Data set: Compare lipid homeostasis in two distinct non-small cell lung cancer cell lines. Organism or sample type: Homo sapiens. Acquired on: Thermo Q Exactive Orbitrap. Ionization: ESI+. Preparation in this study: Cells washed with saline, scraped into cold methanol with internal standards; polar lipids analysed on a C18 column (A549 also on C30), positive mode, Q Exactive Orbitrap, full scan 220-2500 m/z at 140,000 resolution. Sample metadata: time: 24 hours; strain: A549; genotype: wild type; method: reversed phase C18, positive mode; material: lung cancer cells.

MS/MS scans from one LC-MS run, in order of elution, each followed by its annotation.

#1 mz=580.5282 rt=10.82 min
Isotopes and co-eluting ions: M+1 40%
strong (>30%): 57.070 [C4H9+] 67.054 [C5H7+] 69.070 [C5H9+] 71.085 [C5H11+] 81.070 [C6H9+] 83.085 [C6H11+] 85.101 [C6H13+] 95.085 [C7H11+] 97.101 [C7H13+] 109.101 [C8H13+] 580.527 [C36H70NO4+ precursor]
medium (5-30%): 55.054 [C4H7+] 121.101 [C9H13+] 123.117 [C9H15+]
Result: Formula only (level 4): C36H66O4, [M+NH4]+.

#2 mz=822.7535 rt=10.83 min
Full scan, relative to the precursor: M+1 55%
strong (>30%): 57.070 [C4H9+] 71.085 [C5H11+] 81.070 [C6H9+] 83.085 [C6H11+] 85.101 [C6H13+] 95.085 [C7H11+] 109.101 [C8H13+] 523.472 [C33H63O4+] 549.486 [C35H65O4+] 551.505 577.516 [C37H69O4+]
medium (5-30%): 67.054 [C5H7+] 69.070 [C5H9+] 97.101 [C7H13+]
Result: Level 3: TG 48:1 | C51H96O6 | [M+NH4]+.

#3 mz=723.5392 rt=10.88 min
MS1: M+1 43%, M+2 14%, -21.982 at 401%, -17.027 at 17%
strong (>30%): 86.096 [C5H12N+] 146.981 [C2H5NaO4P+] 540.474 664.466 [C36H68NNaO6P+ loss of C3H9N]
medium (5-30%): 184.073
weak (<5%): 71.073 91.992 280.263 288.133 382.321 500.479
Result: [M+Na]+ of SM 34:2;O2, C39H77N2O6P.

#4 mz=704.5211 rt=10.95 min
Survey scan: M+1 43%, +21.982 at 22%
strong (>30%): 184.073 [C5H15NO4P+]
medium (5-30%): 86.096 [C5H12N+]
weak (<5%): 60.081 125.000 185.077 186.077
Result: Level 3: PC 30:1 | C38H74NO8P | [M+H]+.

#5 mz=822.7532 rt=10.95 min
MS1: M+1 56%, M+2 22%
strong (>30%): 57.070 [C4H9+] 71.085 [C5H11+] 81.070 [C6H9+] 83.085 [C6H11+] 95.085 [C7H11+] 109.101 [C8H13+] 523.472 [C33H63O4+] 549.486 [C35H65O4+] 577.519 [C37H69O4+]
medium (5-30%): 67.054 [C5H7+] 69.070 [C5H9+] 85.101 [C6H13+] 97.101 [C7H13+] 551.504 [C35H67O4+]
Result: Lipid: TG 48:1 (C51H96O6, [M+NH4]+).
